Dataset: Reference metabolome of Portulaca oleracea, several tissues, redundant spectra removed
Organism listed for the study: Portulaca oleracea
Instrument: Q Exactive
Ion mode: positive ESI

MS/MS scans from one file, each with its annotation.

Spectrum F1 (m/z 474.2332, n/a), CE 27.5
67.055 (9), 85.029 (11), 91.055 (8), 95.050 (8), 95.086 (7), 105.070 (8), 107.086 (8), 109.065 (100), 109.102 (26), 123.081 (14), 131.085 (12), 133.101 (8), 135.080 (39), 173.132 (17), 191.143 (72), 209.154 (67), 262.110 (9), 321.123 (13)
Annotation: C22H36NO10+; most likely C22H32O10 as [M+NH4]+. No structure assigned. Estimated probability 0.97.
Annotated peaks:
  m/z 209.154 C13H21O2+
  m/z 191.143 C13H19O+
  m/z 173.132 C13H17+
  m/z 135.080 C9H11O+
  m/z 133.101 C10H13+
  m/z 131.085 C10H11+
  m/z 123.081 C8H11O+
  m/z 109.102 C8H13+
  m/z 109.065 C7H9O+
  m/z 107.086 C8H11+
  m/z 105.070 C8H9+
  m/z 95.086 C7H11+
  m/z 95.050 C6H7O+
  m/z 91.055 C7H7+
  m/z 85.029 C4H5O2+
  m/z 67.055 C5H7+

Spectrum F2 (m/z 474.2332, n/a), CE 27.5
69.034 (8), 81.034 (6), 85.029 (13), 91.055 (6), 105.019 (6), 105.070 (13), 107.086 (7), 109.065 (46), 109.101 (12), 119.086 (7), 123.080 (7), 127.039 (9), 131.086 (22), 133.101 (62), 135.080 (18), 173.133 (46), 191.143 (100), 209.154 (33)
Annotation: C22H36NO10+; most likely C22H32O10 as [M+NH4]+. No structure assigned. Estimated probability 0.98.
Annotated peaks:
  m/z 209.154 C13H21O2+
  m/z 191.143 C13H19O+
  m/z 173.133 C13H17+
  m/z 135.080 C9H11O+
  m/z 133.101 C10H13+
  m/z 131.086 C10H11+
  m/z 127.039 C6H7O3+
  m/z 123.080 C8H11O+
  m/z 119.086 C9H11+
  m/z 109.101 C8H13+
  m/z 109.065 C7H9O+
  m/z 107.086 C8H11+
  m/z 105.070 C8H9+
  m/z 105.019 C3H5O4+
  m/z 91.055 C7H7+
  m/z 85.029 C4H5O2+
  m/z 81.034 C5H5O+
  m/z 69.034 C4H5O+

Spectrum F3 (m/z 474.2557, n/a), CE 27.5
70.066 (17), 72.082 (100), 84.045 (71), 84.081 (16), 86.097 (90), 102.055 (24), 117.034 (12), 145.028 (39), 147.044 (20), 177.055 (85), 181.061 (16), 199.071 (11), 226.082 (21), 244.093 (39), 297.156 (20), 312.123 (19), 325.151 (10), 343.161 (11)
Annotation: C20H36N5O8+; most likely C20H35N5O8 as [M+H]+. No structure assigned. Estimated probability 0.98.
Annotated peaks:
  m/z 343.161 C14H23N4O6+ loss of C6H13NO2
  m/z 325.151 C14H21N4O5+ loss of C6H15NO3
  m/z 312.123 C18H18NO4+ loss of C2H18N4O4
  m/z 244.093 C9H14N3O5+
  m/z 226.082 C9H12N3O4+
  m/z 199.071 C8H11N2O4+
  m/z 181.061 C8H9N2O3+
  m/z 177.055 C10H9O3+
  m/z 147.044 C9H7O2+
  m/z 145.028 C9H5O2+
  m/z 117.034 C8H5O+
  m/z 102.055 C4H8NO2+
  m/z 86.097 C5H12N+
  m/z 84.081 C5H10N+
  m/z 84.045 C4H6NO+
  m/z 72.082 C4H10N+
  m/z 70.066 C4H8N+
Candidates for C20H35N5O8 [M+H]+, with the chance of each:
  CCC(C)C(NC(=O)C(NC(=O)C(CC(N)=O)NC(=O)C(N)CCC(=O)O)C(C)C)C(=O)O (in silico): 11%
  Gln-Asp-Val-Leu, CC(C)CC(NC(=O)C(NC(=O)C(CC(=O)O)NC(=O)C(N)CCC(N)=O)C(C)C)C(=O)O: 3%
  something else: 86%

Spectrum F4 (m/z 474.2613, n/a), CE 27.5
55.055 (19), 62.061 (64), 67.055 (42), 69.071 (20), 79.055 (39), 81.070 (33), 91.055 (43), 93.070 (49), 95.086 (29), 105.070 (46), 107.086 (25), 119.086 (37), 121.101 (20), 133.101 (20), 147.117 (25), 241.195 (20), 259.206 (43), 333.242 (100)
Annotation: LPE 18:4, C23H40NO7P, [M+H]+; lysophosphatidylethanolamine by its class-specific fragments.
Annotated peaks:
  m/z 333.242 C21H33O3+ loss of C2H8NO4P
  m/z 259.206 C18H27O+
  m/z 241.195 C18H25+
  m/z 147.117 C11H15+
  m/z 133.101 C10H13+
  m/z 121.101 C9H13+
  m/z 119.086 C9H11+
  m/z 107.086 C8H11+
  m/z 105.070 C8H9+
  m/z 95.086 C7H11+
  m/z 93.070 C7H9+
  m/z 91.055 C7H7+
  m/z 81.070 C6H9+
  m/z 79.055 C6H7+
  m/z 69.071 C5H9+
  m/z 67.055 C5H7+
  m/z 62.061 C2H8NO+
  m/z 55.055 C4H7+

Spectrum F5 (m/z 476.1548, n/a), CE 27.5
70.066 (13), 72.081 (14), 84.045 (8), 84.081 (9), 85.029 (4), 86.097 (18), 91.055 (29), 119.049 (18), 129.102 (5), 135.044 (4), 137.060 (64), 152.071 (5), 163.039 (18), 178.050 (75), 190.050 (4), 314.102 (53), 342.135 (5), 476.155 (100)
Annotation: Best ion formula, uncertain: C23H26NO10+. Estimated probability 0.89.
Annotated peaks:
  m/z 476.155 precursor
  m/z 342.135 C19H20NO5+ loss of C4H6O5
  m/z 314.102 C17H16NO5+ loss of C6H10O5
  m/z 190.050 C10H8NO3+
  m/z 178.050 C9H8NO3+
  m/z 163.039 C9H7O3+
  m/z 152.071 C8H10NO2+
  m/z 137.060 C8H9O2+
  m/z 135.044 C8H7O2+
  m/z 119.049 C8H7O+
  m/z 91.055 C7H7+
  m/z 86.097 C5H12N+
  m/z 85.029 C4H5O2+
  m/z 84.081 C5H10N+
  m/z 84.045 C4H6NO+
  m/z 72.081 C4H10N+
  m/z 70.066 C4H8N+

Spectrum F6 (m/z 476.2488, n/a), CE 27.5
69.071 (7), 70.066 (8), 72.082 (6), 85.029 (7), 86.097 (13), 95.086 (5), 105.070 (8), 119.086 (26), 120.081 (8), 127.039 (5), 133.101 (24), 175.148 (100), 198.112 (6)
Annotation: C22H38NO10+; most likely C22H34O10 as [M+NH4]+. No structure assigned. Class: Prenol lipids. Estimated probability 0.95.
Annotated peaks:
  m/z 198.112 C10H16NO3+
  m/z 175.148 C13H19+
  m/z 133.101 C10H13+
  m/z 127.039 C6H7O3+
  m/z 119.086 C9H11+
  m/z 105.070 C8H9+
  m/z 95.086 C7H11+
  m/z 85.029 C4H5O2+
  m/z 69.071 C5H9+

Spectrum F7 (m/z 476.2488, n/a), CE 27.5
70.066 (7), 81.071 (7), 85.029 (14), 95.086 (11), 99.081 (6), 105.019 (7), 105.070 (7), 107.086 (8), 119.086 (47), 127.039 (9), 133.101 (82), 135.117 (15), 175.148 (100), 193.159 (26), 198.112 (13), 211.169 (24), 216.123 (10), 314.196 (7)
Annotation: C22H38NO10+; most likely C22H34O10 as [M+NH4]+. No structure assigned. Class: Prenol lipids. Estimated probability 0.95.
Annotated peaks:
  m/z 314.196 C16H28NO5+ loss of C6H10O5
  m/z 216.123 C10H18NO4+
  m/z 211.169 C13H23O2+
  m/z 198.112 C10H16NO3+
  m/z 193.159 C13H21O+
  m/z 175.148 C13H19+
  m/z 135.117 C10H15+
  m/z 133.101 C10H13+
  m/z 127.039 C6H7O3+
  m/z 119.086 C9H11+
  m/z 107.086 C8H11+
  m/z 105.070 C8H9+
  m/z 105.019 C3H5O4+
  m/z 99.081 C6H11O+
  m/z 95.086 C7H11+
  m/z 85.029 C4H5O2+
  m/z 81.071 C6H9+

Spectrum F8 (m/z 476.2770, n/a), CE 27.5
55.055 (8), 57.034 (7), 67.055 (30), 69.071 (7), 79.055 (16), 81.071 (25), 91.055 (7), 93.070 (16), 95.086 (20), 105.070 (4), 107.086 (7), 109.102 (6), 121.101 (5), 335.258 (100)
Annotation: lysophosphatidylethanolamine; LPE 18:3; C23H42NO7P; [M+H]+.
Annotated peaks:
  m/z 335.258 C21H35O3+ loss of C2H8NO4P
  m/z 121.101 C9H13+
  m/z 109.102 C8H13+
  m/z 107.086 C8H11+
  m/z 105.070 C8H9+
  m/z 95.086 C7H11+
  m/z 93.070 C7H9+
  m/z 91.055 C7H7+
  m/z 81.071 C6H9+
  m/z 79.055 C6H7+
  m/z 69.071 C5H9+
  m/z 67.055 C5H7+
  m/z 57.034 C3H5O+
  m/z 55.055 C4H7+

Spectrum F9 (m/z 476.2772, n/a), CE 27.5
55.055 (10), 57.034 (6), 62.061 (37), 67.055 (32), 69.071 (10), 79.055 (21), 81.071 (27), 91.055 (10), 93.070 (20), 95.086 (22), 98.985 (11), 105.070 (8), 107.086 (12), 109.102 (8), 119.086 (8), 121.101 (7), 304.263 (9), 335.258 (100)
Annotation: LPE 18:3, C23H42NO7P, [M+H]+; lysophosphatidylethanolamine by its class-specific fragments.
Annotated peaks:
  m/z 335.258 C21H35O3+ loss of C2H8NO4P
  m/z 121.101 C9H13+
  m/z 119.086 C9H11+
  m/z 109.102 C8H13+
  m/z 107.086 C8H11+
  m/z 105.070 C8H9+
  m/z 98.985 H4O4P+
  m/z 95.086 C7H11+
  m/z 93.070 C7H9+
  m/z 91.055 C7H7+
  m/z 81.071 C6H9+
  m/z 79.055 C6H7+
  m/z 69.071 C5H9+
  m/z 67.055 C5H7+
  m/z 62.061 C2H8NO+
  m/z 57.034 C3H5O+
  m/z 55.055 C4H7+

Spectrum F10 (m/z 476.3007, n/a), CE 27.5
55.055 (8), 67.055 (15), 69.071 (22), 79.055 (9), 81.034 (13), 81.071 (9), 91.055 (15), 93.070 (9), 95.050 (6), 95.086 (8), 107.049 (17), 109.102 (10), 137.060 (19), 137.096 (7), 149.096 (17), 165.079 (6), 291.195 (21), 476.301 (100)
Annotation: Composition C27H42NO6+; not identified further. Estimated probability 0.93.
Annotated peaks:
  m/z 476.301 precursor
  m/z 291.195 C18H27O3+ loss of C9H15NO3
  m/z 165.079 C9H11NO2+•
  m/z 149.096 C10H13O+
  m/z 137.096 C9H13O+
  m/z 137.060 C8H9O2+
  m/z 109.102 C8H13+
  m/z 107.049 C7H7O+
  m/z 95.086 C7H11+
  m/z 95.050 C6H7O+
  m/z 93.070 C7H9+
  m/z 91.055 C7H7+
  m/z 81.071 C6H9+
  m/z 81.034 C5H5O+
  m/z 79.055 C6H7+
  m/z 69.071 C5H9+
  m/z 67.055 C5H7+
  m/z 55.055 C4H7+

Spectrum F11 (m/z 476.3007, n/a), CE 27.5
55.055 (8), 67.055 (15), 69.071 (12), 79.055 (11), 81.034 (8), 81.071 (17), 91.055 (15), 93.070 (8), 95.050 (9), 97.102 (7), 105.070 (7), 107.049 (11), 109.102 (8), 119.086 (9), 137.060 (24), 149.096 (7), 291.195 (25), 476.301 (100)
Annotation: Composition C27H42NO6+; not identified further. Estimated probability 0.93.
Annotated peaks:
  m/z 476.301 precursor
  m/z 291.195 C18H27O3+ loss of C9H15NO3
  m/z 149.096 C10H13O+
  m/z 137.060 C8H9O2+
  m/z 119.086 C9H11+
  m/z 109.102 C8H13+
  m/z 107.049 C7H7O+
  m/z 105.070 C8H9+
  m/z 97.102 C7H13+
  m/z 95.050 C6H7O+
  m/z 93.070 C7H9+
  m/z 91.055 C7H7+
  m/z 81.071 C6H9+
  m/z 81.034 C5H5O+
  m/z 79.055 C6H7+
  m/z 69.071 C5H9+
  m/z 67.055 C5H7+
  m/z 55.055 C4H7+

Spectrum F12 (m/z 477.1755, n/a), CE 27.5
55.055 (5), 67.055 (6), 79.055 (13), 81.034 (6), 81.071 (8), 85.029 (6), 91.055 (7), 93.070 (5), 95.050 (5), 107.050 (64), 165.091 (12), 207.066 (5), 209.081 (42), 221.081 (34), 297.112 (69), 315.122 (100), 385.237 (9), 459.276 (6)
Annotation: Composition C24H29O10+; not identified further. Estimated probability 1.00.
Annotated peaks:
  m/z 315.122 C18H19O5+ loss of C6H10O5
  m/z 297.112 C18H17O4+ loss of C6H12O6
  m/z 221.081 C12H13O4+
  m/z 209.081 C11H13O4+
  m/z 207.066 C11H11O4+
  m/z 165.091 C10H13O2+
  m/z 107.050 C7H7O+
  m/z 95.050 C6H7O+
  m/z 93.070 C7H9+
  m/z 91.055 C7H7+
  m/z 85.029 C4H5O2+
  m/z 81.071 C6H9+
  m/z 81.034 C5H5O+
  m/z 79.055 C6H7+
  m/z 67.055 C5H7+
  m/z 55.055 C4H7+

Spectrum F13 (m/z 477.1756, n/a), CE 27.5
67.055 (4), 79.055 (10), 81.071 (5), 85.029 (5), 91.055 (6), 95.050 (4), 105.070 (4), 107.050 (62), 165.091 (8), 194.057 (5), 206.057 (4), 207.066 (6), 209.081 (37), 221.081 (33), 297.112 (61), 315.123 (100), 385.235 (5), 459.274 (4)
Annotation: Composition C24H29O10+; not identified further. Estimated probability 1.00.
Annotated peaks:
  m/z 315.123 C18H19O5+ loss of C6H10O5
  m/z 297.112 C18H17O4+ loss of C6H12O6
  m/z 221.081 C12H13O4+
  m/z 209.081 C11H13O4+
  m/z 207.066 C11H11O4+
  m/z 165.091 C10H13O2+
  m/z 107.050 C7H7O+
  m/z 105.070 C8H9+
  m/z 95.050 C6H7O+
  m/z 91.055 C7H7+
  m/z 85.029 C4H5O2+
  m/z 81.071 C6H9+
  m/z 79.055 C6H7+
  m/z 67.055 C5H7+

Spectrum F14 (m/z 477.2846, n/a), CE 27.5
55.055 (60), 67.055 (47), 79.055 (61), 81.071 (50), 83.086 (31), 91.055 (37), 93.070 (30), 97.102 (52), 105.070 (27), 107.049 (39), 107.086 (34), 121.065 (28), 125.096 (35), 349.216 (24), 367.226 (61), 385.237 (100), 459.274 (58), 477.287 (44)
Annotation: Composition C27H41O7+; not identified further. Estimated probability 0.95.
Annotated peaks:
  m/z 477.287 precursor
  m/z 459.274 C27H39O6+ loss of H2O
  m/z 385.237 C24H33O4+ loss of C3H8O3
  m/z 367.226 C24H31O3+ loss of C3H10O4
  m/z 349.216 C24H29O2+ loss of C3H12O5
  m/z 125.096 C8H13O+
  m/z 121.065 C8H9O+
  m/z 107.086 C8H11+
  m/z 107.049 C7H7O+
  m/z 105.070 C8H9+
  m/z 97.102 C7H13+
  m/z 93.070 C7H9+
  m/z 91.055 C7H7+
  m/z 83.086 C6H11+
  m/z 81.071 C6H9+
  m/z 79.055 C6H7+
  m/z 67.055 C5H7+
  m/z 55.055 C4H7+

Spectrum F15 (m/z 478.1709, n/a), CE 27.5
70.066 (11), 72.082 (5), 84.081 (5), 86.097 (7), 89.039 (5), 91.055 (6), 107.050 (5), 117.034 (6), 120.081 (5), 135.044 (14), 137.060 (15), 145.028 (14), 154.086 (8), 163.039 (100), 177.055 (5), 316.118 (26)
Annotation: C23H28NO10+; most likely C23H27NO10 as [M+H]+. No structure assigned. Class: Organooxygen compounds. Estimated probability 0.95.
Annotated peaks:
  m/z 316.118 C17H18NO5+ loss of C6H10O5
  m/z 177.055 C10H9O3+
  m/z 163.039 C9H7O3+
  m/z 154.086 C8H12NO2+
  m/z 145.028 C9H5O2+
  m/z 137.060 C8H9O2+
  m/z 135.044 C8H7O2+
  m/z 120.081 C8H10N+
  m/z 117.034 C8H5O+
  m/z 107.050 C7H7O+
  m/z 91.055 C7H7+
  m/z 89.039 C7H5+
  m/z 86.097 C5H12N+
  m/z 84.081 C5H10N+
  m/z 72.082 C4H10N+
  m/z 70.066 C4H8N+
Candidates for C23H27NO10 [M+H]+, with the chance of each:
  O=C(C=Cc1ccc(O)c(O)c1)NCCc1ccc(OC2OC(CO)C(O)C(O)C2O)c(O)c1 (in silico): 9%
  O=C(C=Cc1ccc(O)c(OC2OC(CO)C(O)C(O)C2O)c1)NCCc1ccc(O)c(O)c1 (in silico): 7%
  O=C(C=Cc1ccc(OC2OC(CO)C(O)C(O)C2O)c(O)c1)NCCc1ccc(O)c(O)c1 (in silico): 3%
  something else: 81%

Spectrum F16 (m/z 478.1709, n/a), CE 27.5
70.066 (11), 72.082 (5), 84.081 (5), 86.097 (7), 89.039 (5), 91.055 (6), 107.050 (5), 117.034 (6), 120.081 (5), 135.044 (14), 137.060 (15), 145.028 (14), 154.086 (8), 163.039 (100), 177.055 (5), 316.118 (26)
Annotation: C23H28NO10+; most likely C23H27NO10 as [M+H]+. No structure assigned. Class: Organooxygen compounds. Estimated probability 0.95.
Annotated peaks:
  m/z 316.118 C17H18NO5+ loss of C6H10O5
  m/z 177.055 C10H9O3+
  m/z 163.039 C9H7O3+
  m/z 154.086 C8H12NO2+
  m/z 145.028 C9H5O2+
  m/z 137.060 C8H9O2+
  m/z 135.044 C8H7O2+
  m/z 120.081 C8H10N+
  m/z 117.034 C8H5O+
  m/z 107.050 C7H7O+
  m/z 91.055 C7H7+
  m/z 89.039 C7H5+
  m/z 86.097 C5H12N+
  m/z 84.081 C5H10N+
  m/z 72.082 C4H10N+
  m/z 70.066 C4H8N+
Candidates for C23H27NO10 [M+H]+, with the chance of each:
  O=C(C=Cc1ccc(O)c(O)c1)NCCc1ccc(OC2OC(CO)C(O)C(O)C2O)c(O)c1 (in silico): 9%
  O=C(C=Cc1ccc(O)c(OC2OC(CO)C(O)C(O)C2O)c1)NCCc1ccc(O)c(O)c1 (in silico): 7%
  O=C(C=Cc1ccc(OC2OC(CO)C(O)C(O)C2O)c(O)c1)NCCc1ccc(O)c(O)c1 (in silico): 3%
  something else: 81%

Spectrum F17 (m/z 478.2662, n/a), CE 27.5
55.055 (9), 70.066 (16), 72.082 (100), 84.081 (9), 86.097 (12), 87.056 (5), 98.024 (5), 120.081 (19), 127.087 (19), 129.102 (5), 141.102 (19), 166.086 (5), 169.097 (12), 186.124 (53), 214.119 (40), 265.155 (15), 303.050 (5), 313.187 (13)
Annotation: C23H36N5O6+; most likely C23H35N5O6 as [M+H]+. No structure assigned. Class: Polypeptides. Estimated probability 0.98.
Annotated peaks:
  m/z 313.187 C14H25N4O4+ loss of C9H11NO2
  m/z 265.155 C14H21N2O3+
  m/z 214.119 C9H16N3O3+
  m/z 186.124 C8H16N3O2+
  m/z 169.097 C8H13N2O2+
  m/z 166.086 C9H12NO2+
  m/z 141.102 C7H13N2O+
  m/z 129.102 C6H13N2O+
  m/z 127.087 C6H11N2O+
  m/z 120.081 C8H10N+
  m/z 98.024 C4H4NO2+
  m/z 87.056 C3H7N2O+
  m/z 86.097 C5H12N+
  m/z 84.081 C5H10N+
  m/z 72.082 C4H10N+
  m/z 70.066 C4H8N+
  m/z 55.055 C4H7+
Candidates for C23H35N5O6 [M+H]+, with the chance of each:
  CC(C)C(NC(=O)C(N)CC(N)=O)C(=O)NC(C(=O)NC(Cc1ccccc1)C(=O)O)C(C)C (in silico): 17%
  something else: 83%

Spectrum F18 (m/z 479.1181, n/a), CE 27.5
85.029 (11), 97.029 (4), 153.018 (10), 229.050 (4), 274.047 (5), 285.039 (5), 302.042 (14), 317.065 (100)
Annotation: [M+H]+, C22H22O12, COc1cc(-c2oc3cc(O)cc(O)c3c(=O)c2OC2OC(CO)C(O)C(O)C2O)ccc1O, Isorhamnetin-3-O-glucoside [level 2] No standard was run, so an isomer is possible.
Annotated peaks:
  m/z 317.065 C16H13O7+ loss of C6H10O5
  m/z 302.042 C15H10O7+•
  m/z 285.039 C15H9O6+ loss of C7H14O6
  m/z 229.050 C13H9O4+
  m/z 153.018 C7H5O4+
  m/z 97.029 C5H5O2+
  m/z 85.029 C4H5O2+

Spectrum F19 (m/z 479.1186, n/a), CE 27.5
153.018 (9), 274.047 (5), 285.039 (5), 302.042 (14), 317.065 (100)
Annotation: Putatively Isorhamnetin-3-O-glucoside (C22H22O12, [M+H]+): COc1cc(-c2oc3cc(O)cc(O)c3c(=O)c2OC2OC(CO)C(O)C(O)C2O)ccc1O No standard was run, so an isomer is possible. Compound class: Flavonoids.
Annotated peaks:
  m/z 317.065 C16H13O7+ loss of C6H10O5
  m/z 302.042 C15H10O7+•
  m/z 285.039 C15H9O6+ loss of C7H14O6
  m/z 153.018 C7H5O4+

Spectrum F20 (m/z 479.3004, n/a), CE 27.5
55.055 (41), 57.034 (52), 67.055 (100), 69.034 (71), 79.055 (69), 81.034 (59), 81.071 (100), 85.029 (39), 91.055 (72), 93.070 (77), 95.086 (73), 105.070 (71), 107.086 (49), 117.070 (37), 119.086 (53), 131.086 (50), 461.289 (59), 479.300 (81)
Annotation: Composition C27H43O7+; not identified further. Estimated probability 0.93.
Annotated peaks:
  m/z 479.300 precursor
  m/z 461.289 C27H41O6+ loss of H2O
  m/z 131.086 C10H11+
  m/z 119.086 C9H11+
  m/z 117.070 C9H9+
  m/z 107.086 C8H11+
  m/z 105.070 C8H9+
  m/z 95.086 C7H11+
  m/z 93.070 C7H9+
  m/z 91.055 C7H7+
  m/z 85.029 C4H5O2+
  m/z 81.071 C6H9+
  m/z 81.034 C5H5O+
  m/z 79.055 C6H7+
  m/z 69.034 C4H5O+
  m/z 67.055 C5H7+
  m/z 57.034 C3H5O+
  m/z 55.055 C4H7+

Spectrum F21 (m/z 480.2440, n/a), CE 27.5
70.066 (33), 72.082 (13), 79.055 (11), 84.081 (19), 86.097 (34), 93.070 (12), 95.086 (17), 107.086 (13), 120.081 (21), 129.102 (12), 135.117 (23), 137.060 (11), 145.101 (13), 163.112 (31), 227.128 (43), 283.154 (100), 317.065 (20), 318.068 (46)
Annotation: Composition C21H38NO11+; not identified further. Estimated probability 0.98.
Annotated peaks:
  m/z 283.154 C15H23O5+ loss of C6H15NO6
  m/z 227.128 C12H19O4+
  m/z 163.112 C11H15O+
  m/z 145.101 C11H13+
  m/z 137.060 C8H9O2+
  m/z 135.117 C10H15+
  m/z 107.086 C8H11+
  m/z 95.086 C7H11+
  m/z 93.070 C7H9+
  m/z 79.055 C6H7+

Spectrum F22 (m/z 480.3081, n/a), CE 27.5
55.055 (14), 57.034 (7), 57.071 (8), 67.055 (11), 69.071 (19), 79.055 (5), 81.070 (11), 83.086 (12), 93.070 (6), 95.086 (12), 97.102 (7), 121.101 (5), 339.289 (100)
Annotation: lysophosphatidylethanolamine; LPE 18:1; C23H46NO7P; [M+H]+.
Annotated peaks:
  m/z 339.289 C21H39O3+ loss of C2H8NO4P
  m/z 121.101 C9H13+
  m/z 97.102 C7H13+
  m/z 95.086 C7H11+
  m/z 93.070 C7H9+
  m/z 83.086 C6H11+
  m/z 81.070 C6H9+
  m/z 79.055 C6H7+
  m/z 69.071 C5H9+
  m/z 67.055 C5H7+
  m/z 57.071 C4H9+
  m/z 57.034 C3H5O+
  m/z 55.055 C4H7+

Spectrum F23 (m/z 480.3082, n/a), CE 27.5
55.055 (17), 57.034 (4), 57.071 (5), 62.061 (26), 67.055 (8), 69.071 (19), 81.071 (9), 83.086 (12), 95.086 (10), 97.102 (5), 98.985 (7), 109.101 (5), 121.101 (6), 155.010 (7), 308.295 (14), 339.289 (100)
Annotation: Lipid: LPE 18:1 (C23H46NO7P, [M+H]+).
Annotated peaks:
  m/z 339.289 C21H39O3+ loss of C2H8NO4P
  m/z 308.295 C20H38NO+ loss of C3H9O6P
  m/z 155.010 C3H8O5P+
  m/z 121.101 C9H13+
  m/z 109.101 C8H13+
  m/z 98.985 H4O4P+
  m/z 97.102 C7H13+
  m/z 95.086 C7H11+
  m/z 83.086 C6H11+
  m/z 81.071 C6H9+
  m/z 69.071 C5H9+
  m/z 67.055 C5H7+
  m/z 62.061 C2H8NO+
  m/z 57.071 C4H9+
  m/z 57.034 C3H5O+
  m/z 55.055 C4H7+

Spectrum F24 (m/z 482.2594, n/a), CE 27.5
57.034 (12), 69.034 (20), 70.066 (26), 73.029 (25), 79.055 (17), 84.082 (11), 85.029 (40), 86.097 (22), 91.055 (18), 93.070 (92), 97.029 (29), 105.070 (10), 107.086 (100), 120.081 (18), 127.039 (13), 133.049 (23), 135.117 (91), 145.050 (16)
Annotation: Composition C21H40NO11+; not identified further. Class: Prenol lipids. Estimated probability 1.00.
Annotated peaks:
  m/z 145.050 C6H9O4+
  m/z 135.117 C10H15+
  m/z 133.049 C5H9O4+
  m/z 127.039 C6H7O3+
  m/z 107.086 C8H11+
  m/z 105.070 C8H9+
  m/z 97.029 C5H5O2+
  m/z 93.070 C7H9+
  m/z 91.055 C7H7+
  m/z 85.029 C4H5O2+
  m/z 79.055 C6H7+
  m/z 73.029 C3H5O2+
  m/z 69.034 C4H5O+
  m/z 57.034 C3H5O+

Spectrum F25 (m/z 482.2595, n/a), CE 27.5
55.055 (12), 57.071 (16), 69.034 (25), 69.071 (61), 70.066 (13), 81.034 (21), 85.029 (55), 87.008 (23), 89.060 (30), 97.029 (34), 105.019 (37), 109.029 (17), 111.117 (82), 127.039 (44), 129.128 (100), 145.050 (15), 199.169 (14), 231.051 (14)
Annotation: C21H40NO11+; most likely C21H36O11 as [M+NH4]+. No structure assigned. Class: Fatty Acyls. Estimated probability 0.97.
Annotated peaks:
  m/z 231.051 C9H11O7+
  m/z 199.169 C12H23O2+
  m/z 145.050 C6H9O4+
  m/z 129.128 C8H17O+
  m/z 127.039 C6H7O3+
  m/z 111.117 C8H15+
  m/z 109.029 C6H5O2+
  m/z 105.019 C3H5O4+
  m/z 97.029 C5H5O2+
  m/z 89.060 C4H9O2+
  m/z 87.008 C3H3O3+
  m/z 85.029 C4H5O2+
  m/z 81.034 C5H5O+
  m/z 69.071 C5H9+
  m/z 69.034 C4H5O+
  m/z 57.071 C4H9+
  m/z 55.055 C4H7+

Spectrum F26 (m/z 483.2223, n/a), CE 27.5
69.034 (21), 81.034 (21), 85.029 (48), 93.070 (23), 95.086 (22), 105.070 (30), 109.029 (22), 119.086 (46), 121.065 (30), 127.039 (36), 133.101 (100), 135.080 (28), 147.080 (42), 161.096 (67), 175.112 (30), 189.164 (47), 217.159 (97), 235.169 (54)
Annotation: Composition C24H35O10+; not identified further. Class: Prenol lipids. Estimated probability 0.97.
Annotated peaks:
  m/z 235.169 C15H23O2+
  m/z 217.159 C15H21O+
  m/z 189.164 C14H21+
  m/z 175.112 C12H15O+
  m/z 161.096 C11H13O+
  m/z 147.080 C10H11O+
  m/z 135.080 C9H11O+
  m/z 133.101 C10H13+
  m/z 127.039 C6H7O3+
  m/z 121.065 C8H9O+
  m/z 119.086 C9H11+
  m/z 109.029 C6H5O2+
  m/z 105.070 C8H9+
  m/z 95.086 C7H11+
  m/z 93.070 C7H9+
  m/z 85.029 C4H5O2+
  m/z 81.034 C5H5O+
  m/z 69.034 C4H5O+

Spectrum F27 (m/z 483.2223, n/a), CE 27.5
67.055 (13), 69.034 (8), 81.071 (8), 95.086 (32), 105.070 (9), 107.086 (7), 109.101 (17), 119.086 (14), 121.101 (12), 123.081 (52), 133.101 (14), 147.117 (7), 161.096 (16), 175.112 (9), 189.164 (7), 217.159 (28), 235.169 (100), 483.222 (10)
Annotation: Composition C24H35O10+; not identified further. Class: Prenol lipids. Estimated probability 0.97.
Annotated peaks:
  m/z 483.222 precursor
  m/z 235.169 C15H23O2+
  m/z 217.159 C15H21O+
  m/z 189.164 C14H21+
  m/z 175.112 C12H15O+
  m/z 161.096 C11H13O+
  m/z 147.117 C11H15+
  m/z 133.101 C10H13+
  m/z 123.081 C8H11O+
  m/z 121.101 C9H13+
  m/z 119.086 C9H11+
  m/z 109.101 C8H13+
  m/z 107.086 C8H11+
  m/z 105.070 C8H9+
  m/z 95.086 C7H11+
  m/z 81.071 C6H9+
  m/z 69.034 C4H5O+
  m/z 67.055 C5H7+

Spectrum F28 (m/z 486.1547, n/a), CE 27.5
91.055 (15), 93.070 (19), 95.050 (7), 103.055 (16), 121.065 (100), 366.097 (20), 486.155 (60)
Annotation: C28H24NO7+; most likely C28H23NO7 as [M+H]+. No structure assigned. Estimated probability 0.96.
Annotated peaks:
  m/z 486.155 precursor
  m/z 366.097 C20H16NO6+ loss of C8H8O
  m/z 121.065 C8H9O+
  m/z 103.055 C8H7+
  m/z 95.050 C6H7O+
  m/z 93.070 C7H9+
  m/z 91.055 C7H7+
Candidates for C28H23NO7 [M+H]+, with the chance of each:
  COc1cc(-c2c3c(cc4cc(OC)c(O)cc24)C(=O)N(CCc2ccc(O)cc2)C3=O)ccc1O: 43%
  something else: 57%

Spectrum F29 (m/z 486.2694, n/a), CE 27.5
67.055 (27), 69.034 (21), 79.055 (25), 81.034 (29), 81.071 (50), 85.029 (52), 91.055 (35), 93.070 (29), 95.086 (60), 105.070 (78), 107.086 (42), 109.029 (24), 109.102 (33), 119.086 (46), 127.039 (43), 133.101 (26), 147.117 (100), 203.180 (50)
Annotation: C24H40NO9+; most likely C24H36O9 as [M+NH4]+. No structure assigned. Class: Prenol lipids. Estimated probability 0.98.
Annotated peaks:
  m/z 203.180 C15H23+
  m/z 147.117 C11H15+
  m/z 133.101 C10H13+
  m/z 127.039 C6H7O3+
  m/z 119.086 C9H11+
  m/z 109.102 C8H13+
  m/z 109.029 C6H5O2+
  m/z 107.086 C8H11+
  m/z 105.070 C8H9+
  m/z 95.086 C7H11+
  m/z 93.070 C7H9+
  m/z 91.055 C7H7+
  m/z 85.029 C4H5O2+
  m/z 81.071 C6H9+
  m/z 81.034 C5H5O+
  m/z 79.055 C6H7+
  m/z 69.034 C4H5O+
  m/z 67.055 C5H7+
